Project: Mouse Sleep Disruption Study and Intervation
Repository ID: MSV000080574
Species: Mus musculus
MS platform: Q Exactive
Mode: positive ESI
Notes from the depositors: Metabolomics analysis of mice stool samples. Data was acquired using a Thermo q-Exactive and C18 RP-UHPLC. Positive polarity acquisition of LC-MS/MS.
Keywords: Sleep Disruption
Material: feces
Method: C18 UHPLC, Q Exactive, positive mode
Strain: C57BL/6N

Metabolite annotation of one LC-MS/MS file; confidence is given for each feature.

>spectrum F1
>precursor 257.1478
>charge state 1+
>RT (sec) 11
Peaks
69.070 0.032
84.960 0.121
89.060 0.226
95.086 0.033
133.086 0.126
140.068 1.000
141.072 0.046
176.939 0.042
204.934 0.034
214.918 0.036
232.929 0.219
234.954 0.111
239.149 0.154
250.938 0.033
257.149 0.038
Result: The ion is C10H22N2NaO4+.
Peaks:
257.149 = C10H22N2NaO4+ precursor
140.068 = C5H11NNaO2+
133.086 = C6H13O3+
89.060 = C4H9O2+

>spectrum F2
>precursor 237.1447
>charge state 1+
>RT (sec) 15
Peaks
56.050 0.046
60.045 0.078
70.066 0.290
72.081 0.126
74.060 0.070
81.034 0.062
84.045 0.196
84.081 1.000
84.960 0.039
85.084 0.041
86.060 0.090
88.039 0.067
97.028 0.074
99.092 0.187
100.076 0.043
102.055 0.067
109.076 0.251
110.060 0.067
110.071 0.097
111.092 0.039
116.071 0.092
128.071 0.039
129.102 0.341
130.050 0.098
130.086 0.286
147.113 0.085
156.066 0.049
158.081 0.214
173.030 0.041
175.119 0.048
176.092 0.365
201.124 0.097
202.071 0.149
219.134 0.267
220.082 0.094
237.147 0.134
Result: Ion formula probably C9H21N2O5+.
Chance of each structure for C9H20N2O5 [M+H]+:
8% NCCCNC1C(O)OC(CO)C(O)C1O (in silico)
3% NCCCNC(C=O)C(O)C(O)C(O)CO (in silico)
89% not listed
Peaks:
237.147 = C9H21N2O5+ precursor
219.134 = C9H19N2O4+ (loss of H2O)
201.124 = C9H17N2O3+ (loss of 2 H2O)
176.092 = C7H14NO4+ (loss of C2H7NO)
158.081 = C7H12NO3+ (loss of C2H9NO2)
156.066 = C7H10NO3+ (loss of C2H11NO2)
147.113 = C6H15N2O2+ (loss of C3H6O3)
130.086 = C6H12NO2+
130.050 = C5H8NO3+
116.071 = C5H10NO2+
110.060 = C6H8NO+
109.076 = C6H9N2+
102.055 = C4H8NO2+
100.076 = C5H10NO+
99.092 = C5H11N2+
97.028 = C5H5O2+
88.039 = C3H6NO2+
86.060 = C4H8NO+
84.081 = C5H10N+
84.045 = C4H6NO+
81.034 = C5H5O+
74.060 = C3H8NO+
72.081 = C4H10N+
70.066 = C4H8N+
60.045 = C2H6NO+
56.050 = C3H6N+

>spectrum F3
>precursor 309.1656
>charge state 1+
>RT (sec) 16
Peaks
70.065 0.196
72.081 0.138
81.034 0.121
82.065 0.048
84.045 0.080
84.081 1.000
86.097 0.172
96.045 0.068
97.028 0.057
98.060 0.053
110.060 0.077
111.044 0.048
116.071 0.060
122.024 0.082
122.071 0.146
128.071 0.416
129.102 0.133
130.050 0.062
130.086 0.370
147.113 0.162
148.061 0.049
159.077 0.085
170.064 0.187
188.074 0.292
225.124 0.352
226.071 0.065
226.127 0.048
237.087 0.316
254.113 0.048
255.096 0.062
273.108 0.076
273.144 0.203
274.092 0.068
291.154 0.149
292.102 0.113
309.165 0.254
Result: Ion C12H25N2O7+, likely [M+H]+ of C12H24N2O7; structure open.
Chance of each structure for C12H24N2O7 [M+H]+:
48% fructosyl-lysine, NC(CCCCNCC(=O)C(O)C(O)C(O)CO)C(=O)O
4% NCCCCC(NCC(=O)C(O)C(O)C(O)CO)C(=O)O
48% not listed
Peaks:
309.165 = C12H25N2O7+ precursor
291.154 = C12H23N2O6+ (loss of H2O)
273.144 = C12H21N2O5+ (loss of 2 H2O)
225.124 = C11H17N2O3+ (loss of CH8O4)
159.077 = C6H11N2O3+
148.061 = C5H10NO4+
147.113 = C6H15N2O2+
130.086 = C6H12NO2+
130.050 = C5H8NO3+
128.071 = C6H10NO2+
122.024 = C6H4NO2+
116.071 = C5H10NO2+
111.044 = C6H7O2+
110.060 = C6H8NO+
98.060 = C5H8NO+
97.028 = C5H5O2+
96.045 = C5H6NO+
86.097 = C5H12N+
84.081 = C5H10N+
84.045 = C4H6NO+
82.065 = C5H8N+
81.034 = C5H5O+
72.081 = C4H10N+
70.065 = C4H8N+

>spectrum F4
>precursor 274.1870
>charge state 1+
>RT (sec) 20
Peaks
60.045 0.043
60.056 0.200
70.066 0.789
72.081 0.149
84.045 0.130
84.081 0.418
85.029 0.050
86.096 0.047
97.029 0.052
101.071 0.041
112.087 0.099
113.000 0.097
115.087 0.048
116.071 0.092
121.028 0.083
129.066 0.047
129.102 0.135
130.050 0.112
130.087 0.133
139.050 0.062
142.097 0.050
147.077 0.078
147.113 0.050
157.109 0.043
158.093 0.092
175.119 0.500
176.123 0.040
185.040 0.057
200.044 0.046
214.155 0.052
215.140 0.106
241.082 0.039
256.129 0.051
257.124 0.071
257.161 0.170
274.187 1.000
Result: Ion C11H24N5O3+, likely [M+H]+ of C11H23N5O3; structure open. Class: Carboxylic acids and derivatives.
Chance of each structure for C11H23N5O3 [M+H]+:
6% Arg-Val, CC(C)C(NC(=O)C(N)CCCNC(=N)N)C(=O)O
4% Valylarginine, CC(C)C(N)C(=O)NC(CCCNC(=N)N)C(=O)O
90% not listed
Peaks:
274.187 = C11H24N5O3+ precursor
257.161 = C11H21N4O3+ (loss of NH3)
215.140 = C10H19N2O3+ (loss of CH5N3)
214.155 = C10H20N3O2+ (loss of CH4N2O)
175.119 = C6H15N4O2+ (loss of C5H9NO)
158.093 = C6H12N3O2+
157.109 = C6H13N4O+
147.113 = C6H15N2O2+
147.077 = C5H11N2O3+
142.097 = C6H12N3O+
139.050 = C6H7N2O2+
130.087 = C6H12NO2+
130.050 = C5H8NO3+
129.066 = C5H9N2O2+
121.028 = C7H5O2+
116.071 = C5H10NO2+
115.087 = C5H11N2O+
112.087 = C5H10N3+
101.071 = C4H9N2O+
97.029 = C5H5O2+
86.096 = C5H12N+
85.029 = C4H5O2+
84.081 = C5H10N+
84.045 = C4H6NO+
72.081 = C4H10N+
70.066 = C4H8N+
60.045 = C2H6NO+

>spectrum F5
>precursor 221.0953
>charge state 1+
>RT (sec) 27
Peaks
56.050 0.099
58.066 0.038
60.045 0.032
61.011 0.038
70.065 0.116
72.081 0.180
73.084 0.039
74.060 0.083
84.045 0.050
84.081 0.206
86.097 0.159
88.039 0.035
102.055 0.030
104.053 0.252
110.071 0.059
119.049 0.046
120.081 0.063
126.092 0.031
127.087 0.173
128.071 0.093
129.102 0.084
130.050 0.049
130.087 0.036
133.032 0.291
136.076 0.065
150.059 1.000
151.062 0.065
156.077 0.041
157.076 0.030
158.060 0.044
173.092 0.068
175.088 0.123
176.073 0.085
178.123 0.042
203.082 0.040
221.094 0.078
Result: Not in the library, but it fragments like Glycyl-dl-methionine (CSCCC(NC(=O)CN)C(=O)O) offset by +14.0157 = +CH2. Ion C8H17N2O3S+, neutral C8H16N2O3S. The scaffold is a hypothesis.
Peaks:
221.094 = C8H17N2O3S+ precursor
173.092 = C7H13N2O3+ (loss of CH4S)
150.059 = C5H12NO2S+ (loss of C3H5NO)
136.076 = C8H10NO+ (loss of H7NO2S)
133.032 = C5H9O2S+ (loss of C3H8N2O)
130.087 = C6H12NO2+ (loss of C2H5NOS)
130.050 = C5H8NO3+ (loss of C3H9NS)
128.071 = C6H10NO2+ (loss of C2H7NOS)
127.087 = C6H11N2O+ (loss of C2H6O2S)
126.092 = C7H12NO+ (loss of CH5NO2S)
104.053 = C4H10NS+
102.055 = C4H8NO2+
86.097 = C5H12N+
84.081 = C5H10N+
84.045 = C4H6NO+
74.060 = C3H8NO+
72.081 = C4H10N+
70.065 = C4H8N+
61.011 = C2H5S+
60.045 = C2H6NO+
56.050 = C3H6N+

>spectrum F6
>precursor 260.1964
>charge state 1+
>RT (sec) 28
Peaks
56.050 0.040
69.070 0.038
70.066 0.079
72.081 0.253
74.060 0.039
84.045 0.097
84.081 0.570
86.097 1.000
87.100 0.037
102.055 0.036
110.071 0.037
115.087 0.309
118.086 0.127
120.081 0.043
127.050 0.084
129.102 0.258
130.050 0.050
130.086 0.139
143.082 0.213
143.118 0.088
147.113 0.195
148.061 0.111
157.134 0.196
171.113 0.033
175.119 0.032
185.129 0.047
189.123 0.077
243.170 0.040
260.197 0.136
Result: Tentative: Lysyl-Isoleucine (C12H25N3O3, [M+H]+), CCC(C)C(NC(=O)C(N)CCCCN)C(=O)O, or a close isomer.
Peaks:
260.197 = C12H26N3O3+ precursor
243.170 = C12H23N2O3+ (loss of NH3)
171.113 = C8H15N2O2+ (loss of C4H11NO)
147.113 = C6H15N2O2+
143.118 = C7H15N2O+
130.086 = C6H12NO2+
130.050 = C5H8NO3+
118.086 = C5H12NO2+
102.055 = C4H8NO2+
86.097 = C5H12N+
84.081 = C5H10N+
84.045 = C4H6NO+
72.081 = C4H10N+
70.066 = C4H8N+
69.070 = C5H9+
56.050 = C3H6N+

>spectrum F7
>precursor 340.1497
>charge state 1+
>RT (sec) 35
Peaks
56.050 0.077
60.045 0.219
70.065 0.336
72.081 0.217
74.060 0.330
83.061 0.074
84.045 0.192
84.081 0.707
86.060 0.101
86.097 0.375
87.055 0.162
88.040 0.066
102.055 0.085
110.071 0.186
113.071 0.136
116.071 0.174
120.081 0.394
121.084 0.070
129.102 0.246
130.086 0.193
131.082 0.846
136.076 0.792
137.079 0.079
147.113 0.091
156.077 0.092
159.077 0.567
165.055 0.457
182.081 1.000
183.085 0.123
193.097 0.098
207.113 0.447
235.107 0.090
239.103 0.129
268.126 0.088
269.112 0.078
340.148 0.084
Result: Ion C15H22N3O6+, likely [M+H]+ of C15H21N3O6; structure open.
Chance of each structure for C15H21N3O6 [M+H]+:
15% Ser-Ala-Tyr, CC(NC(=O)C(N)CO)C(=O)NC(Cc1ccc(O)cc1)C(=O)O
85% not listed
Peaks:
340.148 = C15H22N3O6+ precursor
269.112 = C12H17N2O5+ (loss of C3H5NO)
239.103 = C11H15N2O4+
235.107 = C12H15N2O3+
207.113 = C11H15N2O2+
193.097 = C10H13N2O2+
182.081 = C9H12NO3+
165.055 = C9H9O3+
159.077 = C6H11N2O3+
156.077 = C6H10N3O2+
147.113 = C6H15N2O2+
136.076 = C8H10NO+
131.082 = C5H11N2O2+
130.086 = C6H12NO2+
116.071 = C5H10NO2+
113.071 = C5H9N2O+
110.071 = C5H8N3+
102.055 = C4H8NO2+
88.040 = C3H6NO2+
87.055 = C3H7N2O+
86.097 = C5H12N+
86.060 = C4H8NO+
84.081 = C5H10N+
84.045 = C4H6NO+
83.061 = C4H7N2+
74.060 = C3H8NO+
72.081 = C4H10N+
70.065 = C4H8N+
60.045 = C2H6NO+
56.050 = C3H6N+

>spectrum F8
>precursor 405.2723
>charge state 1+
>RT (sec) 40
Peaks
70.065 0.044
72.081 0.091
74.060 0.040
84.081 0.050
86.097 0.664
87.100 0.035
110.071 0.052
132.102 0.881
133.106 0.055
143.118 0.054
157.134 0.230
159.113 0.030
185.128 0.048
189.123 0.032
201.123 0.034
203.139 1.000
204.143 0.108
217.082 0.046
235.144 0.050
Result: The ion is C18H37N4O6+.
Peaks:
217.082 = C8H13N2O5+
203.139 = C9H19N2O3+
185.128 = C9H17N2O2+
157.134 = C8H17N2O+
143.118 = C7H15N2O+
132.102 = C6H14NO2+
110.071 = C5H8N3+
86.097 = C5H12N+
84.081 = C5H10N+
74.060 = C3H8NO+
72.081 = C4H10N+
70.065 = C4H8N+

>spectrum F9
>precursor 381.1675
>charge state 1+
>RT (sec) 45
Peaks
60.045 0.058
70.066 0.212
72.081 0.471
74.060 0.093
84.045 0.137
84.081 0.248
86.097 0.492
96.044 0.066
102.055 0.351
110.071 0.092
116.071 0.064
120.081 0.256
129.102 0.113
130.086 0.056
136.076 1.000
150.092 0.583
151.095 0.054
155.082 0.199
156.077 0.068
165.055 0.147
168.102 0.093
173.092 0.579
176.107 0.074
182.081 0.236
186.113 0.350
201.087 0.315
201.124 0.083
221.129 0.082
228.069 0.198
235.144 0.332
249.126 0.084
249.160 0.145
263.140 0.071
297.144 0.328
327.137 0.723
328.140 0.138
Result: Formula only (level 4): C16H21FN6O4, [M+H]+.
Peaks:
327.137 = C16H16FN6O+ (loss of 3 H2O)
297.144 = C12H19N5O4+•
249.160 = C14H21N2O2+
249.126 = C11H14FN6+
228.069 = C13H9FN2O+•
201.124 = C9H17N2O3+
201.087 = C8H13N2O4+
186.113 = C9H16NO3+
182.081 = C9H12NO3+
176.107 = C11H14NO+
173.092 = C7H13N2O3+
165.055 = C9H9O3+
156.077 = C6H10N3O2+
155.082 = C7H11N2O2+
150.092 = C9H12NO+
136.076 = C8H10NO+
130.086 = C6H12NO2+
116.071 = C5H10NO2+
110.071 = C5H8N3+
102.055 = C4H8NO2+
96.044 = C5H6NO+
86.097 = C5H12N+
84.081 = C5H10N+
84.045 = C4H6NO+
74.060 = C3H8NO+
72.081 = C4H10N+
70.066 = C4H8N+
60.045 = C2H6NO+

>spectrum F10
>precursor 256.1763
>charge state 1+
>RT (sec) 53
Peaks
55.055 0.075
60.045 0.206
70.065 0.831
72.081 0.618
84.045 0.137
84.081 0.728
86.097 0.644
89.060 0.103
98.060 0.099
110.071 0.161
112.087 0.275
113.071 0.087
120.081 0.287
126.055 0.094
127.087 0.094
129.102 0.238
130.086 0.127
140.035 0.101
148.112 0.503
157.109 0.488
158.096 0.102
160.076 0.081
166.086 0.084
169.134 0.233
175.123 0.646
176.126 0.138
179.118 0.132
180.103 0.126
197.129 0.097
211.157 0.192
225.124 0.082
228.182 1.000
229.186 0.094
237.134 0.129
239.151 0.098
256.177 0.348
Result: Ion C11H22N5O2+, likely [M+H]+ of C11H21N5O2; structure open.
Chance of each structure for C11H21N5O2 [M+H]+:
12% CC(C)C1NC(=O)C(CCCNC(=N)N)NC1=O (in silico)
88% not listed
Peaks:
256.177 = C11H22N5O2+ precursor
239.151 = C11H19N4O2+ (loss of NH3)
228.182 = C10H22N5O+ (loss of CO)
211.157 = C10H19N4O+ (loss of CH3NO)
197.129 = C10H17N2O2+ (loss of CH5N3)
179.118 = C10H15N2O+ (loss of CH7N3O)
169.134 = C9H17N2O+ (loss of C2H5N3O)
166.086 = C9H12NO2+ (loss of C2H10N4)
157.109 = C6H13N4O+ (loss of C5H9NO)
130.086 = C6H12NO2+
127.087 = C6H11N2O+
126.055 = C6H8NO2+
113.071 = C5H9N2O+
112.087 = C5H10N3+
110.071 = C5H8N3+
98.060 = C5H8NO+
86.097 = C5H12N+
84.081 = C5H10N+
84.045 = C4H6NO+
72.081 = C4H10N+
70.065 = C4H8N+
60.045 = C2H6NO+
55.055 = C4H7+

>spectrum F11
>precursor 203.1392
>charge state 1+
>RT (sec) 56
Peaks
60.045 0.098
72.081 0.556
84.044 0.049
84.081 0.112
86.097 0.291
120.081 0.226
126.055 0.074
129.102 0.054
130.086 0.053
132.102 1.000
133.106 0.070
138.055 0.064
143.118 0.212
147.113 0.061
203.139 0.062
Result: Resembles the [M+H]+ spectrum of Gly-Ile (CCC(C)C(NC(=O)CN)C(=O)O, m/z 189.1234); the precursor differs by +CH2. Formula C9H18N2O3, [M+H]+. The formula is firmer than the structure.
Peaks:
203.139 = C9H19N2O3+ precursor
143.118 = C7H15N2O+ (loss of C2H4O2)
132.102 = C6H14NO2+ (loss of C3H5NO)
130.086 = C6H12NO2+ (loss of C3H7NO)
126.055 = C6H8NO2+ (loss of C3H11NO)
86.097 = C5H12N+
84.081 = C5H10N+
84.044 = C4H6NO+
72.081 = C4H10N+
60.045 = C2H6NO+

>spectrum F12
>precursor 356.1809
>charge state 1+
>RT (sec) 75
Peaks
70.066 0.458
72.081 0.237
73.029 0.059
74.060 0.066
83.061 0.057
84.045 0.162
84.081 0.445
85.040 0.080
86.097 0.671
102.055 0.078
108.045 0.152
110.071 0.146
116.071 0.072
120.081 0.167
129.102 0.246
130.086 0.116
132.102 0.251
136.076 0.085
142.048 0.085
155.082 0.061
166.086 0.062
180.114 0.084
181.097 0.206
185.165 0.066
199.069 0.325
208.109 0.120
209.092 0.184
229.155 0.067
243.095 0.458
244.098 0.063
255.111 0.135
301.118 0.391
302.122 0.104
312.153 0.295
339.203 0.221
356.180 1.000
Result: Ion C14H27N3NaO6+, likely [M+Na]+ of C14H27N3O6; structure open.
Peaks:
356.180 = C14H27N3NaO6+ precursor
312.153 = C12H23N3NaO5+ (loss of C2H4O)
243.095 = C8H16N2NaO5+
229.155 = C11H21N2O3+
199.069 = C6H12N2NaO4+
185.165 = C10H21N2O+
181.097 = C9H13N2O2+
180.114 = C9H14N3O+
166.086 = C9H12NO2+
155.082 = C7H11N2O2+
142.048 = C4H9NNaO3+
136.076 = C8H10NO+
132.102 = C6H14NO2+
130.086 = C6H12NO2+
116.071 = C5H10NO2+
110.071 = C5H8N3+
108.045 = C6H6NO+
102.055 = C4H8NO2+
86.097 = C5H12N+
85.040 = C3H5N2O+
84.081 = C5H10N+
84.045 = C4H6NO+
83.061 = C4H7N2+
74.060 = C3H8NO+
73.029 = C3H5O2+
72.081 = C4H10N+
70.066 = C4H8N+

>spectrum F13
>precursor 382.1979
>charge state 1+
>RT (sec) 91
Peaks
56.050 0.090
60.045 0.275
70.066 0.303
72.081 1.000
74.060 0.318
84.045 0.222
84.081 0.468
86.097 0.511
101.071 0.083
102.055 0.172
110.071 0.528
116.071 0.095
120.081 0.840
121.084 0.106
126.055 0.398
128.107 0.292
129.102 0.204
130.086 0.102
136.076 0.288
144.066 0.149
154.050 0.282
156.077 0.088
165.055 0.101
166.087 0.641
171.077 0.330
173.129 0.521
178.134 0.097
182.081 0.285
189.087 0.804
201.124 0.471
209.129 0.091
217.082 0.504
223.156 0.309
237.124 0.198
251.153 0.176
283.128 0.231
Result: Ion C18H28N3O6+, likely [M+H]+ of C18H27N3O6; structure open.
Chance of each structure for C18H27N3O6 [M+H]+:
52% Val-Thr-Tyr, CC(C)C(N)C(=O)NC(C(=O)NC(Cc1ccc(O)cc1)C(=O)O)C(C)O
3% Thr-Val-Tyr, CC(C)C(NC(=O)C(N)C(C)O)C(=O)NC(Cc1ccc(O)cc1)C(=O)O
45% not listed
Peaks:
283.128 = C13H19N2O5+ (loss of C5H9NO)
251.153 = C17H19N2+
237.124 = C12H17N2O3+
223.156 = C13H21NO2+•
217.082 = C8H13N2O5+
209.129 = C11H17N2O2+
201.124 = C9H17N2O3+
189.087 = C7H13N2O4+
182.081 = C9H12NO3+
178.134 = C10H16N3+
173.129 = C8H17N2O2+
171.077 = C7H11N2O3+
166.087 = C9H12NO2+
165.055 = C9H9O3+
156.077 = C6H10N3O2+
154.050 = C7H8NO3+
144.066 = C6H10NO3+
136.076 = C8H10NO+
130.086 = C6H12NO2+
128.107 = C7H14NO+
126.055 = C6H8NO2+
116.071 = C5H10NO2+
110.071 = C5H8N3+
102.055 = C4H8NO2+
101.071 = C4H9N2O+
86.097 = C5H12N+
84.081 = C5H10N+
84.045 = C4H6NO+
74.060 = C3H8NO+
72.081 = C4H10N+
70.066 = C4H8N+
60.045 = C2H6NO+
56.050 = C3H6N+

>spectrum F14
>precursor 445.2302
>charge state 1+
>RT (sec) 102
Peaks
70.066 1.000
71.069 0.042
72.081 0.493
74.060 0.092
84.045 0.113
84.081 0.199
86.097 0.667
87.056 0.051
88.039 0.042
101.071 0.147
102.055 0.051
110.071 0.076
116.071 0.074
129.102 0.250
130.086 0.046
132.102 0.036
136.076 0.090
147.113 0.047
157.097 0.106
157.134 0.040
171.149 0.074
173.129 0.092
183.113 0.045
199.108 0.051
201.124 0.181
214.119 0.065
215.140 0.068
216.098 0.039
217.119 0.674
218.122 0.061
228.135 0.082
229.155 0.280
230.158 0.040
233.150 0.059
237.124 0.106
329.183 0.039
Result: Ion C19H33N4O8+, likely [M+H]+ of C19H32N4O8; structure open.
Peaks:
237.124 = C12H17N2O3+
233.150 = C10H21N2O4+
229.155 = C11H21N2O3+
228.135 = C10H18N3O3+
217.119 = C9H17N2O4+
215.140 = C10H19N2O3+
214.119 = C9H16N3O3+
201.124 = C9H17N2O3+
199.108 = C9H15N2O3+
183.113 = C9H15N2O2+
173.129 = C8H17N2O2+
171.149 = C9H19N2O+
157.097 = C7H13N2O2+
147.113 = C6H15N2O2+
136.076 = C8H10NO+
130.086 = C6H12NO2+
116.071 = C5H10NO2+
110.071 = C5H8N3+
102.055 = C4H8NO2+
101.071 = C4H9N2O+
88.039 = C3H6NO2+
87.056 = C3H7N2O+
86.097 = C5H12N+
84.081 = C5H10N+
84.045 = C4H6NO+
74.060 = C3H8NO+
72.081 = C4H10N+
70.066 = C4H8N+

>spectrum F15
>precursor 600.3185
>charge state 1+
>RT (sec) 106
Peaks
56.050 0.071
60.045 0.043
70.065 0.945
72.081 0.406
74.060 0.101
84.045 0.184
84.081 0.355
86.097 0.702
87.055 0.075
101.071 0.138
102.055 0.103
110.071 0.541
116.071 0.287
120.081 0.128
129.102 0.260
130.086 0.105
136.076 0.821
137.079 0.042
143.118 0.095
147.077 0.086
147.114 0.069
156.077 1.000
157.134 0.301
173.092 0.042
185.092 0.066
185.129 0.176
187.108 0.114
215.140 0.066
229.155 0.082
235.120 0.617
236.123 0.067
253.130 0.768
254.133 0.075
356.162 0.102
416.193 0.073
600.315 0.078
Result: Ion C29H42N7O7+, likely [M+H]+ of C29H41N7O7; structure open. Class: Polypeptides.
Peaks:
600.315 = C29H42N7O7+ precursor
416.193 = C20H26N5O5+
356.162 = C19H22N3O4+
235.120 = C11H15N4O2+
229.155 = C11H21N2O3+
215.140 = C10H19N2O3+
187.108 = C8H15N2O3+
185.129 = C9H17N2O2+
185.092 = C8H13N2O3+
173.092 = C7H13N2O3+
157.134 = C8H17N2O+
156.077 = C6H10N3O2+
147.114 = C6H15N2O2+
147.077 = C5H11N2O3+
143.118 = C7H15N2O+
136.076 = C8H10NO+
130.086 = C6H12NO2+
116.071 = C5H10NO2+
110.071 = C5H8N3+
102.055 = C4H8NO2+
101.071 = C4H9N2O+
87.055 = C3H7N2O+
86.097 = C5H12N+
84.081 = C5H10N+
84.045 = C4H6NO+
74.060 = C3H8NO+
72.081 = C4H10N+
70.065 = C4H8N+
60.045 = C2H6NO+
56.050 = C3H6N+

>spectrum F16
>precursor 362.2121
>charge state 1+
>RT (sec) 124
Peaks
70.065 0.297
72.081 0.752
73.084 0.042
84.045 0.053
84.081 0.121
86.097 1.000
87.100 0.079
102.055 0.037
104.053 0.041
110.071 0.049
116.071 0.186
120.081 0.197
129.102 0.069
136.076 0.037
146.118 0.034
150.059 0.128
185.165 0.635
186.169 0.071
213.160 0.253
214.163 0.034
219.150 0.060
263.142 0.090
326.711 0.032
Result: Ion C16H32N3O4S+, likely [M+H]+ of C16H31N3O4S; structure open. Class: Polypeptides.
Chance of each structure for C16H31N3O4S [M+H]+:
19% Ile-Val-Met, CCC(C)C(N)C(=O)NC(C(=O)NC(CCSC)C(=O)O)C(C)C
5% Leu-Val-Met, CSCCC(NC(=O)C(NC(=O)C(N)CC(C)C)C(C)C)C(=O)O
4% Val-Ile-Met, CCC(C)C(NC(=O)C(N)C(C)C)C(=O)NC(CCSC)C(=O)O
72% not listed
Peaks:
263.142 = C11H23N2O3S+ (loss of C5H9NO)
219.150 = C13H19N2O+
213.160 = C11H21N2O2+
185.165 = C10H21N2O+
150.059 = C5H12NO2S+
116.071 = C5H10NO2+
110.071 = C5H8N3+
104.053 = C4H10NS+
86.097 = C5H12N+
84.081 = C5H10N+
84.045 = C4H6NO+
72.081 = C4H10N+
70.065 = C4H8N+

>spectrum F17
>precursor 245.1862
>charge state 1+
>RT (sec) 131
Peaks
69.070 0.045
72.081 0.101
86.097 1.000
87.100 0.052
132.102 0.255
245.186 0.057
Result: Neutral formula C12H24N2O3 ([M+H]+); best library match H-Leu-Ile-OH, SMILES CCC(C)C(NC(=O)C(N)CC(C)C)C(=O)O. Regioisomers cannot be ruled out by MS2.
Peaks:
245.186 = C12H25N2O3+ precursor
132.102 = C6H14NO2+
86.097 = C5H12N+
72.081 = C4H10N+
69.070 = C5H9+

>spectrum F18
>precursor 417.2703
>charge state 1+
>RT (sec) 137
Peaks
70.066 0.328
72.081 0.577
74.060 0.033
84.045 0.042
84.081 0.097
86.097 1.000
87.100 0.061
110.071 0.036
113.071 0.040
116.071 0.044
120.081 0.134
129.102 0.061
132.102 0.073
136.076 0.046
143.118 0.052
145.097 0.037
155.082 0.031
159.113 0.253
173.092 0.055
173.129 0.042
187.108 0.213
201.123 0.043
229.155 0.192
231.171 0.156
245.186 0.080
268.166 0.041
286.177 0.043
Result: Ion C19H37N4O6+, likely [M+H]+ of C19H36N4O6; structure open.
Peaks:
286.177 = C13H24N3O4+
268.166 = C13H22N3O3+
245.186 = C12H25N2O3+
231.171 = C11H23N2O3+
229.155 = C11H21N2O3+
201.123 = C9H17N2O3+
187.108 = C8H15N2O3+
173.129 = C8H17N2O2+
173.092 = C7H13N2O3+
159.113 = C7H15N2O2+
143.118 = C7H15N2O+
136.076 = C8H10NO+
132.102 = C6H14NO2+
116.071 = C5H10NO2+
113.071 = C5H9N2O+
86.097 = C5H12N+
84.081 = C5H10N+
84.045 = C4H6NO+
72.081 = C4H10N+
70.066 = C4H8N+
